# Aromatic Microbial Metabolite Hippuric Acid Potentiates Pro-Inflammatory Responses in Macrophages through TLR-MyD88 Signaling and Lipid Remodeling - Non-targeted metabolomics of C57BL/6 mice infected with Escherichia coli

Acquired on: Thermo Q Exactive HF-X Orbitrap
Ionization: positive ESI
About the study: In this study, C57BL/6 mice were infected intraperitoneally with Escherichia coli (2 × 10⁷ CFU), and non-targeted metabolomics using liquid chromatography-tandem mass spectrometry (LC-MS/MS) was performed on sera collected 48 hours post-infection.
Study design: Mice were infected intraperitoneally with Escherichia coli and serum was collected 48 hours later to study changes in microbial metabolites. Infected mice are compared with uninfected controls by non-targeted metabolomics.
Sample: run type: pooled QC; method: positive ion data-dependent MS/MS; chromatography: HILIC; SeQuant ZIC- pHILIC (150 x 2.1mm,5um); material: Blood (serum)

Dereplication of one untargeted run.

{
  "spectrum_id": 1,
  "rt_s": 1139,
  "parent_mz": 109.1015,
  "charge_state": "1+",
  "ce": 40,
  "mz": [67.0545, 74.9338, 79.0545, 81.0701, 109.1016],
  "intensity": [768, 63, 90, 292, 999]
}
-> Composition C8H13+; not identified further.
Annotated peaks: 67.0545 C5H7+ (C3H6 lost); 79.0545 C6H7+ (C2H6 lost); 81.0701 C6H9+ (C2H4 lost); 109.1016 precursor

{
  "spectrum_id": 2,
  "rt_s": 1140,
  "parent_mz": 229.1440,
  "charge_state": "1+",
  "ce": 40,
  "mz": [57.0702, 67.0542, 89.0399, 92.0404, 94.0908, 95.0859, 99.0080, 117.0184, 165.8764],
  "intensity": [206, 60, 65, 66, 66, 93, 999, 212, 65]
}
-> C12H21O4+; most likely C12H20O4 as [M+H]+. No structure assigned. Likely class: Fatty Acyls.
Annotated peaks: 57.0702 C4H9+; 67.0542 C5H7+; 95.0859 C7H11+; 99.0080 C4H3O3+; 117.0184 C4H5O4+
Candidates for C12H20O4 [M+H]+, with the chance of each: bis(2-methylpropyl) (E)-but-2-enedioate, CC(C)COC(=O)C=CC(=O)OCC(C)C (0.30); Dibutyl maleate, CCCCOC(=O)C=CC(=O)OCCCC (0.29); bis(2-methylpropyl) 2-methylidenepropanedioate, C=C(C(=O)OCC(C)C)C(=O)OCC(C)C (0.05); other (0.36)

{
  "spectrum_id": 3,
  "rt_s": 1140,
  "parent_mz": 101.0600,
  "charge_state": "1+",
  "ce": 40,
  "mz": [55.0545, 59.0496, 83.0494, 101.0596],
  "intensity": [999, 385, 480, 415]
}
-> C5H9O2+; most likely C5H8O2 as [M+H]+. No structure assigned. Likely class: Lactones.
Annotated peaks: 55.0545 C4H7+ (CH2O2 lost); 59.0496 C3H7O+ (C2H2O lost); 83.0494 C5H7O+ (H2O lost); 101.0596 precursor
Candidates for C5H8O2 [M+H]+, with the chance of each: 5-valerolactone, O=C1CCCCO1 (0.24); pent-2-enoic acid, CCC=CC(=O)O (0.09); 4-ethyloxetan-2-one, CCC1CC(=O)O1 (0.05); other (0.62)

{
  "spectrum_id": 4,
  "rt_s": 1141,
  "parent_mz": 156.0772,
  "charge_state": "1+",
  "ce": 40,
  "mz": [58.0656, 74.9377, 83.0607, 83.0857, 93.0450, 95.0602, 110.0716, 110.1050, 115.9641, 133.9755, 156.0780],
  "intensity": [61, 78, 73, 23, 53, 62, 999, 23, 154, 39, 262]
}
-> Tentative: histidine (C6H9N3O2, [M+H]+), NC(Cc1cnc[nH]1)C(=O)O, or a close isomer. Belongs to Organic acids and derivatives / Carboxylic acids and derivatives.
Annotated peaks: 83.0607 C4H7N2+ (C2H3NO2 lost); 93.0450 C5H5N2+ (CH5NO2 lost); 95.0602 C5H7N2+ (CH3NO2 lost); 110.0716 C5H8N3+ (CH2O2 lost); 156.0780 precursor

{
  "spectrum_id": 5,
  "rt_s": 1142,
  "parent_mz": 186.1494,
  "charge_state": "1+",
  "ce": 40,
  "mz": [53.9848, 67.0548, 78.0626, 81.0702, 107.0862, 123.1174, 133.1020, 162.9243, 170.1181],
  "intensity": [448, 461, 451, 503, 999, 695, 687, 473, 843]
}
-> Composition C10H20NO2+; not identified further.
Annotated peaks: 67.0548 C5H7+; 81.0702 C6H9+; 107.0862 C8H11+ (C2H9NO2 lost); 123.1174 C9H15+ (CH5NO2 lost); 133.1020 C10H13+ (2 H2O + NH3 lost); 170.1181 C9H16NO2+ (CH4 lost)

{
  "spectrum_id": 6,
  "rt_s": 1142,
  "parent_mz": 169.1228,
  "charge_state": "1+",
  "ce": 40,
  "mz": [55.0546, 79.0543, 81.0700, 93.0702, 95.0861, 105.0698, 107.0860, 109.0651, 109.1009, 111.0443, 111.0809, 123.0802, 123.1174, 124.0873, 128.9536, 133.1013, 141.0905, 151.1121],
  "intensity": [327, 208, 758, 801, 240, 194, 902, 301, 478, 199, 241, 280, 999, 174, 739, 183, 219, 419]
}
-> C10H17O2+; most likely C10H16O2 as [M+H]+. No structure assigned.
Annotated peaks: 55.0546 C4H7+; 79.0543 C6H7+ (C4H10O2 lost); 81.0700 C6H9+ (C4H8O2 lost); 93.0702 C7H9+ (C3H8O2 lost); 95.0861 C7H11+ (C3H6O2 lost); 105.0698 C8H9+ (C2H8O2 lost); 107.0860 C8H11+ (C2H6O2 lost); 109.0651 C7H9O+ (C3H8O lost); 109.1009 C8H13+ (C2H4O2 lost); 111.0443 C6H7O2+ (C4H10 lost); 111.0809 C7H11O+ (C3H6O lost); 123.0802 C8H11O+ (C2H6O lost); 123.1174 C9H15+ (CH2O2 lost); 133.1013 C10H13+ (2 H2O lost); 141.0905 C8H13O2+ (C2H4 lost); 151.1121 C10H15O+ (H2O lost)

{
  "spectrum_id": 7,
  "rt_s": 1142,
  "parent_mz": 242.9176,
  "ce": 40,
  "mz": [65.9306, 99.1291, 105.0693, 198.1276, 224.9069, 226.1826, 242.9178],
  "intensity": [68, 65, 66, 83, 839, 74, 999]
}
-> No confident match or formula.

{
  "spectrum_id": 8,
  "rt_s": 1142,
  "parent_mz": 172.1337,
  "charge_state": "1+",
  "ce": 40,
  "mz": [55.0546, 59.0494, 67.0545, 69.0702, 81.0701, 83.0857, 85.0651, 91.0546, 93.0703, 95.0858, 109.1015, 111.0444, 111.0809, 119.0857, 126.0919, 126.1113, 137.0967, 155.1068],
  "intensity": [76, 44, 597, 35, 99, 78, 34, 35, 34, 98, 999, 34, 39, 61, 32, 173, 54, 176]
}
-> Composition C9H18NO2+; not identified further.
Annotated peaks: 55.0546 C4H7+; 59.0494 C3H7O+; 67.0545 C5H7+; 81.0701 C6H9+ (C3H9NO2 lost); 83.0857 C6H11+ (C3H7NO2 lost); 95.0858 C7H11+ (C2H7NO2 lost); 109.1015 C8H13+ (CH5NO2 lost); 119.0857 C9H11+ (2 H2O + NH3 lost); 137.0967 C9H13O+ (H2O + NH3 lost); 155.1068 C9H15O2+ (NH3 lost)

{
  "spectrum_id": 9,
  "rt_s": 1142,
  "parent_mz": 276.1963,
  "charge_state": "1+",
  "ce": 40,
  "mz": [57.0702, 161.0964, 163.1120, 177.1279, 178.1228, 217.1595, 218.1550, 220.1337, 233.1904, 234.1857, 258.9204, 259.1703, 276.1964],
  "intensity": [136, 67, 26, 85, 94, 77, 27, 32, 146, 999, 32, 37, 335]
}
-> Composition C17H26NO2+; not identified further.
Annotated peaks: 57.0702 C4H9+; 161.0964 C11H13O+; 177.1279 C12H17O+ (C5H9NO lost); 178.1228 C11H16NO+ (C6H10O lost); 217.1595 C15H21O+ (C2H5NO lost); 233.1904 C16H25O+ (HNCO lost); 234.1857 C15H24NO+ (C2H2O lost); 276.1964 precursor

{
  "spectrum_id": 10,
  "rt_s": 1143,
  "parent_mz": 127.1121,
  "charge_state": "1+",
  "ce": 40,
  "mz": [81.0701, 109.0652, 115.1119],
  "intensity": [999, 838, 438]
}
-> Composition C8H15O+; not identified further.
Annotated peaks: 81.0701 C6H9+ (C2H6O lost)
Candidates for C8H14O [M+H]+, with the chance of each: 2-cyclopropyl-2-methylcyclobutan-1-ol, CC1(C2CC2)CCC1O (0.08); 1-cyclobutyl-2-methylprop-2-en-1-ol, C=C(C)C(O)C1CCC1 (0.05); 1-ethoxy-2-methylidenecyclopentane, C=C1CCCC1OCC (0.04); other (0.83)

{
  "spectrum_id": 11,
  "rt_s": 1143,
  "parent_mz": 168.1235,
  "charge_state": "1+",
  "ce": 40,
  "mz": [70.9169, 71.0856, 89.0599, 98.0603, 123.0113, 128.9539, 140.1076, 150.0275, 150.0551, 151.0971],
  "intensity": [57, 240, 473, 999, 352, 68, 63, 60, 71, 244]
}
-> Composition C6H18NO4+; not identified further.
Annotated peaks: 71.0856 C5H11+ (CH7NO4 lost); 89.0599 C4H9O2+ (C2H9NO2 lost); 151.0971 C6H15O4+ (NH3 lost)

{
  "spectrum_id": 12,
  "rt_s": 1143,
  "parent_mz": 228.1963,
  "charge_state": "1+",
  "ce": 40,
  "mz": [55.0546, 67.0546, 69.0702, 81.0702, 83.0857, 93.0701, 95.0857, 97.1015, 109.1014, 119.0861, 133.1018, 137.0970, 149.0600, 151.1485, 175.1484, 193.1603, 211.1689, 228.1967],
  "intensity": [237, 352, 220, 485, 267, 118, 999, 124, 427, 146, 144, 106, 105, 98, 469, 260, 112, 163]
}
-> Composition C13H26NO2+; not identified further.
Annotated peaks: 55.0546 C4H7+; 67.0546 C5H7+; 69.0702 C5H9+; 81.0702 C6H9+; 83.0857 C6H11+; 93.0701 C7H9+; 95.0857 C7H11+; 97.1015 C7H13+; 109.1014 C8H13+; 119.0861 C9H11+; 133.1018 C10H13+ (C3H13NO2 lost); 151.1485 C11H19+ (C2H7NO2 lost); 175.1484 C13H19+ (2 H2O + NH3 lost); 211.1689 C13H23O2+ (NH3 lost); 228.1967 precursor
